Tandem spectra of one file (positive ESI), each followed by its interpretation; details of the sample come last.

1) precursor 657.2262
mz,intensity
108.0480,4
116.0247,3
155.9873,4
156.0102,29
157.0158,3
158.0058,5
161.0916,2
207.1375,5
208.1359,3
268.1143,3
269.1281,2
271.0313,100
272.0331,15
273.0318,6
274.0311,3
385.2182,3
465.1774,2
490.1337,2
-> Formula C34H35F3N2O6S ([M+H]+), rings plus double bonds: 17. No structure assigned. Eluted at 130 s.
Peaks: 207.1375 = C13H19O2+

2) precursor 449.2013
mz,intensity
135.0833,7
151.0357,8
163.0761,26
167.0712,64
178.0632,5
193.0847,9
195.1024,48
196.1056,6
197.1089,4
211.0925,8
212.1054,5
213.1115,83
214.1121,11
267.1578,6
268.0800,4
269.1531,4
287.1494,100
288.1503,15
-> No annotation. Eluted at 135 s.

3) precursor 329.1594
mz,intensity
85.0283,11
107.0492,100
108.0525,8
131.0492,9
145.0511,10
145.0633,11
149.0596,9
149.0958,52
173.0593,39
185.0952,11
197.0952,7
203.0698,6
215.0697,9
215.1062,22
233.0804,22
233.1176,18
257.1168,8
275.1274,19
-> Ion C16H25O7+, likely [M+H]+ of C16H24O7; structure open. Eluted at 137 s.
Candidates for C16H24O7 [M+H]+, with the chance of each: Rhododendrin, CC(CCc1ccc(O)cc1)OC1OC(CO)C(O)C(O)C1O: 47%; CC(O)CCc1ccc(OC2OC(CO)C(O)C(O)C2O)cc1: 10%; none of these: 43%
Peaks: 85.0283 = C4H5O2+; 107.0492 = C7H7O+; 131.0492 = C9H7O+; 149.0596 = C9H9O2+; 149.0958 = C10H13O+; 173.0593 = C11H9O2+; 185.0952 = C13H13O+; 197.0952 = C14H13O+; 215.0697 = C13H11O3+; 215.1062 = C14H15O2+; 233.0804 = C13H13O4+ (loss of C3H12O3); 233.1176 = C14H17O3+ (loss of C2H8O4); 257.1168 = C16H17O3+ (loss of H8O4); 275.1274 = C16H19O4+ (loss of 3 H2O)

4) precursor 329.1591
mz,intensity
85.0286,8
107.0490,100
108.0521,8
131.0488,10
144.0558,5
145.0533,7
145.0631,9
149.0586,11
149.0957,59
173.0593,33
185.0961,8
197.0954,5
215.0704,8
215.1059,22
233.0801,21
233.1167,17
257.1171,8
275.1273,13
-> Ion C16H25O7+, likely [M+H]+ of C16H24O7; structure open. Eluted at 138 s.
Candidates for C16H24O7 [M+H]+, with the chance of each: Rhododendrin, CC(CCc1ccc(O)cc1)OC1OC(CO)C(O)C(O)C1O: 47%; CC(O)CCc1ccc(OC2OC(CO)C(O)C(O)C2O)cc1: 10%; none of these: 43%
Peaks: 85.0286 = C4H5O2+; 107.0490 = C7H7O+; 131.0488 = C9H7O+; 149.0586 = C9H9O2+; 149.0957 = C10H13O+; 173.0593 = C11H9O2+; 185.0961 = C13H13O+; 197.0954 = C14H13O+; 215.0704 = C13H11O3+; 215.1059 = C14H15O2+; 233.0801 = C13H13O4+ (loss of C3H12O3); 233.1167 = C14H17O3+ (loss of C2H8O4); 257.1171 = C16H17O3+ (loss of H8O4); 275.1273 = C16H19O4+ (loss of 3 H2O)

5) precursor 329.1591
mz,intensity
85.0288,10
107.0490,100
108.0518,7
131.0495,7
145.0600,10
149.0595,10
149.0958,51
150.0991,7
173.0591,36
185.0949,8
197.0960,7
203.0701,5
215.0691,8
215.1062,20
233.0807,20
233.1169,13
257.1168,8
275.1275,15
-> Ion C16H25O7+, likely [M+H]+ of C16H24O7; structure open. Eluted at 139 s.
Candidates for C16H24O7 [M+H]+, with the chance of each: Rhododendrin, CC(CCc1ccc(O)cc1)OC1OC(CO)C(O)C(O)C1O: 47%; CC(O)CCc1ccc(OC2OC(CO)C(O)C(O)C2O)cc1: 10%; none of these: 43%
Peaks: 85.0288 = C4H5O2+; 107.0490 = C7H7O+; 131.0495 = C9H7O+; 149.0595 = C9H9O2+; 149.0958 = C10H13O+; 173.0591 = C11H9O2+; 185.0949 = C13H13O+; 197.0960 = C14H13O+; 215.0691 = C13H11O3+; 215.1062 = C14H15O2+; 233.0807 = C13H13O4+ (loss of C3H12O3); 233.1169 = C14H17O3+ (loss of C2H8O4); 257.1168 = C16H17O3+ (loss of H8O4); 275.1275 = C16H19O4+ (loss of 3 H2O)

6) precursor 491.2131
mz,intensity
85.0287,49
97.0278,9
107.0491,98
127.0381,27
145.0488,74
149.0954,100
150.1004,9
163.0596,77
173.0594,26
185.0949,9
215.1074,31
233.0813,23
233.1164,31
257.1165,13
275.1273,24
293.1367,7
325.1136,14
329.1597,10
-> Ion C22H35O12+, likely [M+H]+ of C22H34O12; structure open. Class: Fatty Acyls. Eluted at 140 s.
Candidates for C22H34O12 [M+H]+, with the chance of each: CC(CCc1ccc(O)cc1)OC1OC(COC2OC(CO)C(O)C(O)C2O)C(O)C(O)C1O (in silico): 12%; none of these: 88%
Peaks: 85.0287 = C4H5O2+; 97.0278 = C5H5O2+; 107.0491 = C7H7O+; 127.0381 = C6H7O3+; 145.0488 = C6H9O4+; 149.0954 = C10H13O+; 163.0596 = C6H11O5+; 173.0594 = C11H9O2+; 185.0949 = C13H13O+; 233.0813 = C13H13O4+; 233.1164 = C14H17O3+; 257.1165 = C16H17O3+; 293.1367 = C16H21O5+; 325.1136 = C12H21O10+; 329.1597 = C16H25O7+

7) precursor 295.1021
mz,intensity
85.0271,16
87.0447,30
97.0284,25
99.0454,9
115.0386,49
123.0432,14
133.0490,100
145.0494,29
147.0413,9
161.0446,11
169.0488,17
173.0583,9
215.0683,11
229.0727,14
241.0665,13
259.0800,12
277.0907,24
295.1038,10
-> Composition C11H19O9+; not identified further. Eluted at 142 s.
Peaks: 87.0447 = C4H7O2+; 97.0284 = C5H5O2+; 115.0386 = C5H7O3+; 123.0432 = C7H7O2+; 133.0490 = C5H9O4+; 145.0494 = C6H9O4+; 161.0446 = C6H9O5+; 169.0488 = C8H9O4+; 259.0800 = C11H15O7+ (loss of 2 H2O); 277.0907 = C11H17O8+ (loss of H2O); 295.1038 = C11H19O9+ (precursor)

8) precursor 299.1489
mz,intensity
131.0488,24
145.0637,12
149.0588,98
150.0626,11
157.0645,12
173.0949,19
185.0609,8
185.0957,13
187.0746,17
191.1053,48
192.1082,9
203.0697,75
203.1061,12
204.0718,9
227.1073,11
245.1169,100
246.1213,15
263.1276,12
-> Ion C15H23O6+, likely [M+H]+ of C15H22O6; structure open. Eluted at 143 s.
Peaks: 131.0488 = C9H7O+; 145.0637 = C10H9O+; 149.0588 = C9H9O2+; 157.0645 = C11H9O+; 173.0949 = C12H13O+; 185.0957 = C13H13O+; 187.0746 = C12H11O2+; 203.0697 = C12H11O3+ (loss of C3H12O3); 203.1061 = C13H15O2+ (loss of C2H8O4); 227.1073 = C15H15O2+ (loss of H8O4); 245.1169 = C15H17O3+ (loss of 3 H2O); 263.1276 = C15H19O4+ (loss of 2 H2O)

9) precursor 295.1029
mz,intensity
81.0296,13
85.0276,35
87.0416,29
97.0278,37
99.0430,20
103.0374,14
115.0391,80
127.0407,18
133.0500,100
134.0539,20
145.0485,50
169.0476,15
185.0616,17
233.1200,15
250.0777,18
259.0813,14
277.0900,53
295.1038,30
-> Composition C11H19O9+; not identified further. Eluted at 144 s.
Peaks: 85.0276 = C4H5O2+; 97.0278 = C5H5O2+; 99.0430 = C5H7O2+; 115.0391 = C5H7O3+; 133.0500 = C5H9O4+; 145.0485 = C6H9O4+; 259.0813 = C11H15O7+ (loss of 2 H2O); 277.0900 = C11H17O8+ (loss of H2O); 295.1038 = C11H19O9+ (precursor)

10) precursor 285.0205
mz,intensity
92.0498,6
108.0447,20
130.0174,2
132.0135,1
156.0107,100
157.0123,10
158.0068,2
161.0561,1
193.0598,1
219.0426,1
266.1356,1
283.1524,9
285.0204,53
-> Best structure, with high confidence: Sulfachloropyridazine, Nc1ccc(S(=O)(=O)Nc2ccc(Cl)nn2)cc1 (C10H9ClN4O2S, [M+H]+). Class: Benzene and substituted derivatives. Eluted at 144 s.
Candidates for C10H9ClN4O2S [M+H]+, with the chance of each: Sulfachloropyridazine, Nc1ccc(S(=O)(=O)Nc2ccc(Cl)nn2)cc1: 90%; Sulfaclozine, Nc1ccc(S(=O)(=O)Nc2cncc(Cl)n2)cc1: 4%; none of these: 6%
Peaks: 92.0498 = C6H6N+ (piece *c1ccc(N)cc1); 108.0447 = C6H6NO+; 156.0107 = C6H6NO2S+ (piece *S(=O)(=O)c1ccc(N)cc1); 285.0204 = C10H10ClN4O2S+ (precursor)

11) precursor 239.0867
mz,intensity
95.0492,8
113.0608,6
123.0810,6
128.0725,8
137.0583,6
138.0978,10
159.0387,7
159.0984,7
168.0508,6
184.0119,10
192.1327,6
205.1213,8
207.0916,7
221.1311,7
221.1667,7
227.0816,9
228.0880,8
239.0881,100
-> Unassigned. Eluted at 145 s.

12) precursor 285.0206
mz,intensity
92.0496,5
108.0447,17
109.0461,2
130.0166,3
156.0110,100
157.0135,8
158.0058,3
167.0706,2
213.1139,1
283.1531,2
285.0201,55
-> Best structure, with high confidence: Sulfachloropyridazine, Nc1ccc(S(=O)(=O)Nc2ccc(Cl)nn2)cc1 (C10H9ClN4O2S, [M+H]+). Class: Benzene and substituted derivatives. Eluted at 146 s.
Candidates for C10H9ClN4O2S [M+H]+, with the chance of each: Sulfachloropyridazine, Nc1ccc(S(=O)(=O)Nc2ccc(Cl)nn2)cc1: 91%; Sulfaclozine, Nc1ccc(S(=O)(=O)Nc2cncc(Cl)n2)cc1: 4%; none of these: 5%
Peaks: 92.0496 = C6H6N+ (piece *c1ccc(N)cc1); 108.0447 = C6H6NO+; 156.0110 = C6H6NO2S+ (piece *S(=O)(=O)c1ccc(N)cc1); 285.0201 = C10H10ClN4O2S+ (precursor)

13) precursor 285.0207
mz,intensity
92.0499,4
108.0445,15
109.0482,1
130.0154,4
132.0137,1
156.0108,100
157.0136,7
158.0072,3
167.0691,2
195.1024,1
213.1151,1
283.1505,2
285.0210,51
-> Best structure, with high confidence: Sulfachloropyridazine, Nc1ccc(S(=O)(=O)Nc2ccc(Cl)nn2)cc1 (C10H9ClN4O2S, [M+H]+). Eluted at 147 s.
Candidates for C10H9ClN4O2S [M+H]+, with the chance of each: Sulfachloropyridazine, Nc1ccc(S(=O)(=O)Nc2ccc(Cl)nn2)cc1: 91%; Sulfaclozine, Nc1ccc(S(=O)(=O)Nc2cncc(Cl)n2)cc1: 4%; none of these: 5%
Peaks: 108.0445 = C6H6NO+; 156.0108 = C6H6NO2S+ (piece *S(=O)(=O)c1ccc(N)cc1); 285.0210 = C10H10ClN4O2S+ (precursor)

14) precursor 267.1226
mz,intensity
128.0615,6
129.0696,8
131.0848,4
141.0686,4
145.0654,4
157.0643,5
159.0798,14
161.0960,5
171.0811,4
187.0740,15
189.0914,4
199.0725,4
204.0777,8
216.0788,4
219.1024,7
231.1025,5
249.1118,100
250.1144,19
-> Ion C14H19O5+, likely [M+H]+ of C14H18O5; structure open. Eluted at 152 s.
Peaks: 129.0696 = C10H9+; 131.0848 = C10H11+; 157.0643 = C11H9O+; 159.0798 = C11H11O+; 161.0960 = C11H13O+; 171.0811 = C12H11O+ (loss of C2H8O4); 189.0914 = C12H13O2+ (loss of C2H6O3); 249.1118 = C14H17O4+ (loss of H2O)

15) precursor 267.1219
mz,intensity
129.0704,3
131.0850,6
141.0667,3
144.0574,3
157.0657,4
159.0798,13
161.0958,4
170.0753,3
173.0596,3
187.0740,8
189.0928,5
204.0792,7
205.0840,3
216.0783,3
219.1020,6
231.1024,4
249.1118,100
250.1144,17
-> Ion C14H19O5+, likely [M+H]+ of C14H18O5; structure open. Eluted at 153 s.
Peaks: 131.0850 = C10H11+; 159.0798 = C11H11O+; 219.1020 = C13H15O3+ (loss of CH4O2); 249.1118 = C14H17O4+ (loss of H2O)

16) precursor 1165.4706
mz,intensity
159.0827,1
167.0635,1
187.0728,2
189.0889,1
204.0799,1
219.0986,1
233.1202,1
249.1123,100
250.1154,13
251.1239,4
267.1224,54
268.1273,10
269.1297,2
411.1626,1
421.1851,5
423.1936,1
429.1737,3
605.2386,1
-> Composition C56H77O26+; not identified further. Class: Lignan glycosides. Eluted at 153 s.
Candidates for C28H38O13 [2M+H]+, with the chance of each: Lyoniresinol 9'-glucoside, COc1cc(C2c3c(cc(OC)c(O)c3OC)CC(CO)C2COC2OC(CO)C(O)C(O)C2O)cc(OC)c1O: 30%; Lyoniresinol 9-glucoside, COc1cc(C2c3c(cc(OC)c(O)c3OC)CC(COC3OC(CO)C(O)C(O)C3O)C2CO)cc(OC)c1O: 12%; COc1cc(C2c3c(cc(OC)c(OC)c3O)CC(COC3OC(CO)C(O)C(O)C3O)C2CO)cc(O)c1OC: 3%; none of these: 55%
Peaks: 249.1123 = C14H17O4+; 267.1224 = C14H19O5+; 421.1851 = C22H29O8+

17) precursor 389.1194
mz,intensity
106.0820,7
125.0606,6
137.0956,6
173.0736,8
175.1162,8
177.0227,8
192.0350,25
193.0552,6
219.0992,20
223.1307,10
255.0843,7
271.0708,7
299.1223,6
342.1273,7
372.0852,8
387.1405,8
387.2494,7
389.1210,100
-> No confident match or formula. Eluted at 155 s.

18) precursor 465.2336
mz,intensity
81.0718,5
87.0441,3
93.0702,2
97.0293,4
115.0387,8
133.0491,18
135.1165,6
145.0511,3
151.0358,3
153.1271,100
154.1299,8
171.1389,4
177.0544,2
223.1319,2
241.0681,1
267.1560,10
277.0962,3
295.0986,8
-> Composition C21H37O11+; not identified further. Eluted at 166 s.
Peaks: 115.0387 = C5H7O3+; 133.0491 = C5H9O4+; 135.1165 = C10H15+; 153.1271 = C10H17O+

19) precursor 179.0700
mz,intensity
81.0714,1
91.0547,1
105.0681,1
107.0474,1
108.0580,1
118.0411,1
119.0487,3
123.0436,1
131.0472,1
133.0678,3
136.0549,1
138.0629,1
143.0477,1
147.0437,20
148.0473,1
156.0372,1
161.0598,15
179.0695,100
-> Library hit: Coniferyl aldehyde; C10H10O3; [M+H]+; COc1cc(C=CC=O)ccc1O. (Phenols). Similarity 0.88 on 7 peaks. Eluted at 167 s.
Peaks: 91.0547 = C7H7+ benzyl/tropylium; 119.0487 = C8H7O+ (loss of C2H4O2); 123.0436 = C7H7O2+ (piece *c1ccc(O)c(OC)c1); 147.0437 = C9H7O2+ coumaroyl acylium; 161.0598 = C10H9O2+ (loss of H2O); 179.0695 = C10H11O3+ (precursor)

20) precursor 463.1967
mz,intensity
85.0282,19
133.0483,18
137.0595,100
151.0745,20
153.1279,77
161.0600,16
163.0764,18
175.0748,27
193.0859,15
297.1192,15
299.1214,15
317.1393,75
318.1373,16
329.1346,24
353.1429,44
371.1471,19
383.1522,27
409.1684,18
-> Composition C24H31O9+; not identified further. Eluted at 168 s.
Peaks: 85.0282 = C4H5O2+; 137.0595 = C8H9O2+; 151.0745 = C9H11O2+; 153.1279 = C10H17O+; 161.0600 = C10H9O2+; 175.0748 = C11H11O2+; 193.0859 = C11H13O3+; 371.1471 = C21H23O6+ (loss of C3H8O3)

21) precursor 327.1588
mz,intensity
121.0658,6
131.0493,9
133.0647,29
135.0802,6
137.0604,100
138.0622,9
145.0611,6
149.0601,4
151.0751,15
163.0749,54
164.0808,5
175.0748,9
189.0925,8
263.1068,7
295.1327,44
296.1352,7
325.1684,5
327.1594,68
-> Composition C20H23O4+; not identified further. Possibly formed in the source. Eluted at 169 s.
Peaks: 131.0493 = C9H7O+; 133.0647 = C9H9O+; 135.0802 = C9H11O+; 137.0604 = C8H9O2+; 149.0601 = C9H9O2+; 151.0751 = C9H11O2+; 163.0749 = C10H11O2+; 175.0748 = C11H11O2+; 263.1068 = C18H15O2+ (loss of C2H8O2); 295.1327 = C19H19O3+ (loss of CH4O); 327.1594 = C20H23O4+ (precursor)

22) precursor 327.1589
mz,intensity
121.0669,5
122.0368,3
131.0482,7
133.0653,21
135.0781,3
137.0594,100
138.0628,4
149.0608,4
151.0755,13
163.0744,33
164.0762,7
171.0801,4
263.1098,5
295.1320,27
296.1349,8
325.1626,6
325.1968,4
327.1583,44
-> Composition C20H23O4+; not identified further. Possibly formed in the source. Eluted at 170 s.
Peaks: 131.0482 = C9H7O+; 133.0653 = C9H9O+; 137.0594 = C8H9O2+; 151.0755 = C9H11O2+; 163.0744 = C10H11O2+; 171.0801 = C12H11O+; 295.1320 = C19H19O3+ (loss of CH4O); 327.1583 = C20H23O4+ (precursor)

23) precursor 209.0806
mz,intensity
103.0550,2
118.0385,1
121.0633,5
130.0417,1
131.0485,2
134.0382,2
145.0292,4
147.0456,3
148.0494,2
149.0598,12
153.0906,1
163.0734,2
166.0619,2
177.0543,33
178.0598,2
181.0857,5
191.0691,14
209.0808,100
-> Ion C11H13O4+, likely [M+H]+ of C11H12O4; structure open. Eluted at 172 s.
Candidates for C11H12O4 [M+H]+, with the chance of each: Sinapaldehyde, COc1cc(C=CC=O)cc(OC)c1O: 35%; Methyl ferulate, COC(=O)C=Cc1ccc(O)c(OC)c1: 4%; none of these: 61%
Peaks: 103.0550 = C8H7+; 131.0485 = C9H7O+ (loss of C2H6O3); 149.0598 = C9H9O2+ (loss of C2H4O2); 153.0906 = C9H13O2+ (loss of C2O2); 177.0543 = C10H9O3+ (loss of CH4O); 181.0857 = C10H13O3+ (loss of CO); 191.0691 = C11H11O3+ (loss of H2O); 209.0808 = C11H13O4+ (precursor)

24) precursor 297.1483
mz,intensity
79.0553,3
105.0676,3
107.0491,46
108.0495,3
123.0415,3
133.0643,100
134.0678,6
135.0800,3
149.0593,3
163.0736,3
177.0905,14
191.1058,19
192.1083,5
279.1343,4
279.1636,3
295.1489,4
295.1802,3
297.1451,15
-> Composition C19H21O3+; not identified further. Possibly formed in the source. Eluted at 179 s.
Peaks: 107.0491 = C7H7O+; 133.0643 = C9H9O+; 177.0905 = C11H13O2+; 191.1058 = C12H15O2+; 297.1451 = C19H21O3+ (precursor)

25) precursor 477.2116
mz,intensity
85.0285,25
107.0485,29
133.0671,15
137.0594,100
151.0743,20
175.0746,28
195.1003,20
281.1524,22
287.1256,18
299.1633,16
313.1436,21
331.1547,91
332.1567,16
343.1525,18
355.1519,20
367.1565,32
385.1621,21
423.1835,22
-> Ion C25H33O9+, likely [M+H]+ of C25H32O9; structure open. Eluted at 181 s.
Peaks: 85.0285 = C4H5O2+; 107.0485 = C7H7O+; 137.0594 = C8H9O2+; 151.0743 = C9H11O2+; 175.0746 = C11H11O2+; 195.1003 = C11H15O3+; 281.1524 = C19H21O2+; 299.1633 = C19H23O3+; 313.1436 = C19H21O4+; 331.1547 = C19H23O5+; 343.1525 = C20H23O5+; 355.1519 = C21H23O5+; 385.1621 = C22H25O6+ (loss of C3H8O3)

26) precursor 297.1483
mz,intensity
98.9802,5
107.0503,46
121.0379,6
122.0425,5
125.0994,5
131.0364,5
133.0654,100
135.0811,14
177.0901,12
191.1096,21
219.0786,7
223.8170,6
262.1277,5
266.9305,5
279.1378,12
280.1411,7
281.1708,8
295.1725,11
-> Composition C19H21O3+; not identified further. Possibly formed in the source. Eluted at 181 s.
Peaks: 133.0654 = C9H9O+; 135.0811 = C9H11O+; 177.0901 = C11H13O2+; 279.1378 = C19H19O2+ (loss of H2O)

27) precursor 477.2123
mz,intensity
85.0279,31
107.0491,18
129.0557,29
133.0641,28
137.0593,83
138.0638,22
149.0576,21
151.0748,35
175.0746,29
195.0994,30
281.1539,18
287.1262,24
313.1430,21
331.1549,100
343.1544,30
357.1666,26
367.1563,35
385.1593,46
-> Ion C25H33O9+, likely [M+H]+ of C25H32O9; structure open. Eluted at 182 s.
Peaks: 85.0279 = C4H5O2+; 107.0491 = C7H7O+; 133.0641 = C9H9O+; 137.0593 = C8H9O2+; 151.0748 = C9H11O2+; 175.0746 = C11H11O2+; 281.1539 = C19H21O2+; 287.1262 = C17H19O4+; 313.1430 = C19H21O4+; 331.1549 = C19H23O5+; 343.1544 = C20H23O5+

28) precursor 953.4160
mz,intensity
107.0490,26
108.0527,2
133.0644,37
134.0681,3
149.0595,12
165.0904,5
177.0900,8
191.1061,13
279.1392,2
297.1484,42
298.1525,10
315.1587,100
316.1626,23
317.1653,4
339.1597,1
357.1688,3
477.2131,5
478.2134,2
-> Composition C50H65O18+; not identified further. Class: Diarylheptanoids. Eluted at 183 s.
Candidates for C25H32O9 [2M+H]+, with the chance of each: O=C(CCc1ccc(O)cc1)CC(CCc1ccc(O)cc1)OC1OC(CO)C(O)C(O)C1O: 30%; none of these: 70%
Peaks: 107.0490 = C7H7O+; 133.0644 = C9H9O+; 149.0595 = C9H9O2+; 165.0904 = C10H13O2+; 177.0900 = C11H13O2+; 191.1061 = C12H15O2+; 297.1484 = C19H21O3+; 315.1587 = C19H23O4+; 477.2131 = C25H33O9+

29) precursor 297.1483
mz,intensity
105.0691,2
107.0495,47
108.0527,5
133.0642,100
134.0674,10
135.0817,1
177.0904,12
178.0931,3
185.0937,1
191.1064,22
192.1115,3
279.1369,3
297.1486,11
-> Level 3: related to the [M+H]+ ion of Equol, Oc1ccc(C2COc3cc(O)ccc3C2)cc1, with +C4H6 (+54.0470 Da). Ion C19H21O3+, neutral C19H20O3. The formula is firmer than the structure. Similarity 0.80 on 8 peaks. Co-elutes with scan 28, which gives this ion as a fragment: possibly formed in the source. Eluted at 183 s.
Peaks: 105.0691 = C8H9+; 107.0495 = C7H7O+; 133.0642 = C9H9O+; 177.0904 = C11H13O2+; 191.1064 = C12H15O2+; 297.1486 = C19H21O3+ (precursor)
